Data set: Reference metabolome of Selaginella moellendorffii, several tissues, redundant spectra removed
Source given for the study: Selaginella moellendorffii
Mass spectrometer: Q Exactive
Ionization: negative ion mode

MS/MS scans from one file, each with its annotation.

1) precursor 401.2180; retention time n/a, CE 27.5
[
* 59.014,31 [C2H3O2-]
* 61.988,5
* 73.029,6 [C3H5O2-]
* 83.050,10 [C5H7O-]
* 85.066,5 [C5H9O-]
* 89.024,7 [C3H5O3-]
* 95.050,7 [C6H7O-]
* 109.066,5 [C7H9O-]
* 111.081,16 [C7H11O-]
* 119.087,5 [C9H11-]
* 127.076,4 [C7H11O2-]
* 149.097,13 [C10H13O-]
* 173.082,28 [C8H13O4-]
* 203.093,4 [C9H15O5-]
* 341.109,7
* 341.197,10 [C18H29O6- (C2H4O2 lost)]
* 359.208,43 [C18H31O7- (C2H2O lost)]
* 401.219,100 [precursor]
]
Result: The ion is C20H33O8-. (p = 1.00)

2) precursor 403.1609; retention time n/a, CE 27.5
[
* 59.014,100 [C2H3O2-]
* 71.014,30 [C3H3O2-]
* 73.029,93 [C3H5O2-]
* 81.071,8 [C6H9-]
* 83.014,13 [C4H3O2-]
* 85.029,7 [C4H5O2-]
* 89.024,14 [C3H5O3-]
* 96.960,7
* 101.024,38 [C4H5O3-]
* 113.025,17 [C5H5O3-]
* 125.061,20 [C7H9O2-]
* 137.097,27 [C9H13O-]
* 153.019,4 [C7H5O4-]
* 161.045,4 [C6H9O5-]
* 199.098,16 [C10H15O4-]
* 361.150,7
* 403.161,81 [precursor]
]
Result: Likely formula C18H28O10 ([M-H]-, ion C18H27O10-). (p = 0.90)

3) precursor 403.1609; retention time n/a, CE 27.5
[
* 59.014,100 [C2H3O2-]
* 71.014,31 [C3H3O2-]
* 73.029,63 [C3H5O2-]
* 81.071,11 [C6H9-]
* 85.029,24 [C4H5O2-]
* 89.025,18 [C3H5O3-]
* 95.014,5 [C5H3O2-]
* 101.024,40 [C4H5O3-]
* 113.024,60 [C5H5O3-]
* 119.035,5 [C4H7O4-]
* 122.037,13 [C7H6O2-•]
* 125.061,9 [C7H9O2-]
* 133.029,10 [C8H5O2-]
* 137.097,10 [C9H13O-]
* 143.035,4 [C6H7O4-]
* 161.045,15 [C6H9O5-]
* 182.059,4
* 403.162,53 [precursor]
]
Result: Likely formula C18H28O10 ([M-H]-, ion C18H27O10-). Class: Fatty Acyls. (p = 0.94)

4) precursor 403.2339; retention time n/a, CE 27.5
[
* 59.014,25 [C2H3O2-]
* 61.988,8
* 73.029,12 [C3H5O2-]
* 99.082,4 [C6H11O-]
* 111.081,8 [C7H11O-]
* 127.077,8 [C7H11O2-]
* 141.092,9 [C8H13O2-]
* 151.113,7 [C10H15O-]
* 155.108,12 [C9H15O2-]
* 167.108,4 [C10H15O2-]
* 325.203,4 [C18H29O5- (C2H6O3 lost)]
* 343.213,28 [C18H31O6- (C2H4O2 lost)]
* 361.223,94 [C18H33O7- (C2H2O lost)]
* 403.234,100 [precursor]
]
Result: The ion is C20H35O8-. (p = 1.00)

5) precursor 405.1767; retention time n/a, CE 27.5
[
* 59.014,91 [C2H3O2-]
* 71.014,13 [C3H3O2-]
* 73.029,98 [C3H5O2-]
* 85.029,5 [C4H5O2-]
* 89.024,9 [C3H5O3-]
* 101.025,17 [C4H5O3-]
* 113.024,11 [C5H5O3-]
* 183.102,6
* 405.176,100 [precursor]
]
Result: Likely formula C18H30O10 ([M-H]-, ion C18H29O10-). (p = 0.94)

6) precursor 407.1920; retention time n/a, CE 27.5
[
* 59.014,100 [C2H3O2-]
* 347.172,7 [C16H27O8- (C2H4O2 lost)]
* 407.192,10 [precursor]
]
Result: The ion is C18H31O10-. (p = 0.99)

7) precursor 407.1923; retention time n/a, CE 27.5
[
* 59.014,100 [C2H3O2-]
* 347.171,5 [C16H27O8- (C2H4O2 lost)]
* 407.191,5 [precursor]
]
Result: The ion is C18H31O10-. (p = 0.99)

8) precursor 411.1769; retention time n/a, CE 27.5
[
* 135.045,15 [C8H7O2-]
* 249.124,100 [C13H17N2O3-]
* 411.176,11 [precursor]
]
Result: Likely formula C19H28N2O8 ([M-H]-, ion C19H27N2O8-). (p = 0.92).
Ranked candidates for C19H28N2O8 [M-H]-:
- 18% N-caffeoylputrescine glycoside, NCCCCNC(=O)C=Cc1ccc(O)c(OC2OC(CO)C(O)C(O)C2O)c1
- 3% NCCCCNC(=O)C=Cc1ccc(OC2OC(CO)C(O)C(O)C2O)c(O)c1 (in silico)
- 79% something else

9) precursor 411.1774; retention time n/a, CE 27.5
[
* 135.045,13 [C8H7O2-]
* 249.124,100 [C13H17N2O3-]
]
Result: Likely formula C19H28N2O8 ([M-H]-, ion C19H27N2O8-). (p = 0.92).
Ranked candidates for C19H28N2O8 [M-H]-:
- 18% N-caffeoylputrescine glycoside, NCCCCNC(=O)C=Cc1ccc(O)c(OC2OC(CO)C(O)C(O)C2O)c1
- 3% NCCCCNC(=O)C=Cc1ccc(OC2OC(CO)C(O)C(O)C2O)c(O)c1 (in silico)
- 79% something else

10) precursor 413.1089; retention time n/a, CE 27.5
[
* 59.014,9 [C2H3O2-]
* 71.014,5 [C3H3O2-]
* 85.029,13 [C4H5O2-]
* 111.009,6 [C5H3O3-]
* 121.066,95 [C8H9O-]
* 147.045,13 [C9H7O2-]
* 165.055,100 [C9H9O3-]
* 369.119,26 [C17H21O9- (CO2 lost)]
]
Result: Likely formula C18H22O11 ([M-H]-, ion C18H21O11-). Class: Organooxygen compounds. (p = 0.99).
Ranked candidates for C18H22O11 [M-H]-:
- 24% O=C(O)CCc1ccccc1OC1OC(COC(=O)CC(=O)O)C(O)C(O)C1O (in silico)
- 76% something else

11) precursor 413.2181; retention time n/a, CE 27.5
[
* 59.014,100 [C2H3O2-]
* 383.111,4
* 413.219,4 [precursor]
]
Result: Likely formula C21H34O8 ([M-H]-, ion C21H33O8-). (p = 0.96).
Ranked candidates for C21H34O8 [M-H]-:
- 10% CC(=O)OC1C(OC(C)CCC2C(C)=CC(=O)CC2(C)C)OC(CO)C(O)C1O (in silico)
- 90% something else

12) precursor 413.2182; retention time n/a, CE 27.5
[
* 59.014,100 [C2H3O2-]
* 101.024,4 [C4H5O3-]
* 413.218,4 [precursor]
]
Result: Likely formula C21H34O8 ([M-H]-, ion C21H33O8-). (p = 0.98).
Ranked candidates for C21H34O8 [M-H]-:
- 10% CC(=O)OC1C(OC(C)CCC2C(C)=CC(=O)CC2(C)C)OC(CO)C(O)C1O (in silico)
- 90% something else

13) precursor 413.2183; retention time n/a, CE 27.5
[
* 59.014,100 [C2H3O2-]
* 413.223,7 [precursor]
]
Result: The ion is C21H33O8-. (p = 1.00)

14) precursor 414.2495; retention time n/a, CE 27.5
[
* 59.014,11 [C2H3O2-]
* 96.082,5 [C6H10N-]
* 115.076,13 [C6H11O2-]
* 128.108,5 [C7H14NO-]
* 140.108,62 [C8H14NO-]
* 157.087,83 [C8H13O3-]
* 195.139,5 [C12H19O2-]
* 224.165,13 [C13H22NO2-]
* 234.150,24 [C14H20NO2-]
* 236.142,5
* 236.165,94 [C14H22NO2-]
* 254.176,5 [C14H24NO3-]
* 352.249,42 [C20H34NO4- (CH2O3 lost)]
* 396.240,35 [C21H34NO6- (H2O lost)]
* 414.250,100 [precursor]
]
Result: Likely formula C21H37NO7 ([M-H]-, ion C21H36NO7-). (p = 0.75)

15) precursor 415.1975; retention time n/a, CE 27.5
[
* 59.014,63 [C2H3O2-]
* 71.014,21 [C3H3O2-]
* 73.029,42 [C3H5O2-]
* 83.014,4 [C4H3O2-]
* 89.024,15 [C3H5O3-]
* 101.024,30 [C4H5O3-]
* 113.024,13 [C5H5O3-]
* 193.123,16
* 211.134,3 [C12H19O3-]
* 355.179,3
* 373.187,11 [C18H29O8- (C2H2O lost)]
* 415.197,100 [precursor]
]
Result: Likely formula C20H32O9 ([M-H]-, ion C20H31O9-). (p = 0.97)

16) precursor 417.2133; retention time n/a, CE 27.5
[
* 59.014,65 [C2H3O2-]
* 71.014,23 [C3H3O2-]
* 73.029,34 [C3H5O2-]
* 83.014,7 [C4H3O2-]
* 85.030,9 [C4H5O2-]
* 87.008,5 [C3H3O3-]
* 89.024,15 [C3H5O3-]
* 101.024,29 [C4H5O3-]
* 113.025,11 [C5H5O3-]
* 119.035,7 [C4H7O4-]
* 195.139,25 [C12H19O2-]
* 213.150,7 [C12H21O3-]
* 357.191,6 [C18H29O7- (C2H4O2 lost)]
* 375.203,15 [C18H31O8- (C2H2O lost)]
* 375.275,3
* 417.213,100 [precursor]
]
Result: Likely formula C20H34O9 ([M-H]-, ion C20H33O9-). Class: Fatty Acyls. (p = 0.99)

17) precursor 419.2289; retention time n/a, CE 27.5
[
* 59.014,29 [C2H3O2-]
* 71.014,6 [C3H3O2-]
* 85.029,4 [C4H5O2-]
* 87.009,3 [C3H3O3-]
* 89.024,4 [C3H5O3-]
* 113.025,3 [C5H5O3-]
* 197.155,4 [C12H21O2-]
* 215.165,42 [C12H23O3-]
* 359.208,12 [C18H31O7- (C2H4O2 lost)]
* 377.218,63 [C18H33O8- (C2H2O lost)]
* 399.777,3
* 419.229,100 [precursor]
]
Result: The ion is C20H35O9-. (p = 1.00)

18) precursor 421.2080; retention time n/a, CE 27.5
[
* 59.014,100 [C2H3O2-]
* 71.014,23 [C3H3O2-]
* 73.029,5 [C3H5O2-]
* 85.029,7 [C4H5O2-]
* 89.024,10 [C3H5O3-]
* 101.024,10 [C4H5O3-]
* 113.024,4 [C5H5O3-]
* 119.035,5 [C4H7O4-]
* 149.097,15 [C10H13O-]
* 193.087,4 [C11H13O3-]
* 215.129,7 [C11H19O4-]
* 237.076,10
* 377.182,26 [C17H29O9- (C2H4O lost)]
]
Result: The ion is C19H33O10-. (p = 0.99)

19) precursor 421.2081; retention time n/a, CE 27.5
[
* 59.014,100 [C2H3O2-]
]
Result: The ion is C19H33O10-. (p = 0.99)

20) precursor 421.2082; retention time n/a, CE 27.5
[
* 59.014,100 [C2H3O2-]
]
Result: The ion is C19H33O10-. (p = 0.99)

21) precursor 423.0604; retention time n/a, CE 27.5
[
* 59.014,20 [C2H3O2-]
* 79.957,7
* 87.009,6 [C3H3O3-]
* 89.024,9 [C3H5O3-]
* 96.960,11 [HO4S-]
* 99.045,7 [C5H7O2-]
* 101.024,7 [C4H5O3-]
* 119.050,56 [C8H7O-]
* 135.045,7 [C8H7O2-]
* 139.040,7 [C7H7O3-]
* 163.040,54 [C9H7O3-]
* 181.051,18 [C9H9O4-]
* 199.007,42 [C8H7O4S-]
* 215.002,29 [C8H7O5S-]
* 261.007,11 [C9H9O7S-]
* 323.097,6
* 343.102,7
* 423.060,100 [precursor]
]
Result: Likely formula C15H20O12S ([M-H]-, ion C15H19O12S-). (p = 0.98).
Ranked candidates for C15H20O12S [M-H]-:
- 10% O=C(O)C(Cc1ccc(OS(=O)(=O)O)cc1)OC1OC(CO)C(O)C(O)C1O (in silico)
- 6% O=C(OC1OC(CO)C(O)C(O)C1O)C(O)Cc1ccc(OS(=O)(=O)O)cc1 (in silico)
- 84% something else

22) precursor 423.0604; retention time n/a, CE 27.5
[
* 59.014,5 [C2H3O2-]
* 79.957,6
* 87.009,16 [C3H3O3-]
* 89.024,4 [C3H5O3-]
* 119.050,57 [C8H7O-]
* 135.045,6 [C8H7O2-]
* 163.040,52 [C9H7O3-]
* 181.050,18 [C9H9O4-]
* 199.007,43 [C8H7O4S-]
* 215.002,27 [C8H7O5S-]
* 243.051,11 [C10H11O7-]
* 261.007,14
* 343.102,5
* 423.060,100 [precursor]
]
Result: Likely formula C15H20O12S ([M-H]-, ion C15H19O12S-). (p = 0.98).
Ranked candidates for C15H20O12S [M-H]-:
- 10% O=C(O)C(Cc1ccc(OS(=O)(=O)O)cc1)OC1OC(CO)C(O)C(O)C1O (in silico)
- 6% O=C(OC1OC(CO)C(O)C(O)C1O)C(O)Cc1ccc(OS(=O)(=O)O)cc1 (in silico)
- 84% something else

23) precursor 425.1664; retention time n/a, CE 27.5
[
* 59.014,100 [C2H3O2-]
* 71.014,64 [C3H3O2-]
* 73.029,31 [C3H5O2-]
* 83.014,11 [C4H3O2-]
* 85.029,38 [C4H5O2-]
* 87.009,4 [C3H3O3-]
* 89.024,17 [C3H5O3-]
* 99.008,12 [C4H3O3-]
* 101.024,76 [C4H5O3-]
* 113.024,36 [C5H5O3-]
* 125.024,5 [C6H5O3-]
* 159.030,5 [C6H7O5-]
* 161.045,26 [C6H9O5-]
* 221.103,17 [C9H17O6-]
* 383.156,50 [C15H27O11- (C2H2O lost)]
* 425.166,92 [precursor]
]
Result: Likely formula C17H30O12 ([M-H]-, ion C17H29O12-). (p = 0.77)

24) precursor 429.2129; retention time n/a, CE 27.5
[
* 59.014,100 [C2H3O2-]
* 71.013,11 [C3H3O2-]
* 85.029,5 [C4H5O2-]
* 89.024,15 [C3H5O3-]
* 101.024,9 [C4H5O3-]
* 113.024,5 [C5H5O3-]
* 119.034,5 [C4H7O4-]
* 179.056,6 [C6H11O6-]
* 429.211,10 [precursor]
]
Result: The ion is C21H33O9-. (p = 1.00)

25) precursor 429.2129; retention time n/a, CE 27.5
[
* 59.014,100 [C2H3O2-]
* 71.014,6 [C3H3O2-]
* 73.029,5 [C3H5O2-]
* 89.024,5 [C3H5O3-]
* 369.191,6
* 387.203,7 [C19H31O8- (C2H2O lost)]
* 429.213,4 [precursor]
]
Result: The ion is C21H33O9-. (p = 1.00)

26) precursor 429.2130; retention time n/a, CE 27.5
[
* 59.014,100 [C2H3O2-]
* 71.014,26 [C3H3O2-]
* 73.029,10 [C3H5O2-]
* 83.014,6 [C4H3O2-]
* 85.029,9 [C4H5O2-]
* 89.024,24 [C3H5O3-]
* 101.024,29 [C4H5O3-]
* 113.024,17 [C5H5O3-]
* 119.035,10 [C4H7O4-]
* 225.149,14 [C13H21O3-]
* 369.191,37 [C19H29O7- (C2H4O2 lost)]
* 387.202,38 [C19H31O8- (C2H2O lost)]
* 429.213,53 [precursor]
]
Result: The ion is C21H33O9-. (p = 1.00)

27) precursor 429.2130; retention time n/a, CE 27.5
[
* 59.014,100 [C2H3O2-]
* 71.014,24 [C3H3O2-]
* 73.029,29 [C3H5O2-]
* 85.029,10 [C4H5O2-]
* 89.024,18 [C3H5O3-]
* 101.024,32 [C4H5O3-]
* 113.024,14 [C5H5O3-]
* 119.035,7 [C4H7O4-]
* 152.084,8
* 369.192,23 [C19H29O7- (C2H4O2 lost)]
* 387.203,26 [C19H31O8- (C2H2O lost)]
* 429.215,24 [precursor]
]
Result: The ion is C21H33O9-. (p = 1.00)

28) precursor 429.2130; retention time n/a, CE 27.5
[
* 59.014,100 [C2H3O2-]
]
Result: The ion is C21H33O9-. (p = 1.00)

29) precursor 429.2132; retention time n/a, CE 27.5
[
* 59.014,100 [C2H3O2-]
* 71.014,12 [C3H3O2-]
* 73.029,6 [C3H5O2-]
* 85.030,7 [C4H5O2-]
* 89.024,7 [C3H5O3-]
* 101.024,13 [C4H5O3-]
* 113.024,8 [C5H5O3-]
* 369.191,5 [C19H29O7- (C2H4O2 lost)]
* 387.203,5 [C19H31O8- (C2H2O lost)]
* 429.213,23 [precursor]
]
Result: Likely formula C21H34O9 ([M-H]-, ion C21H33O9-). (p = 0.99)
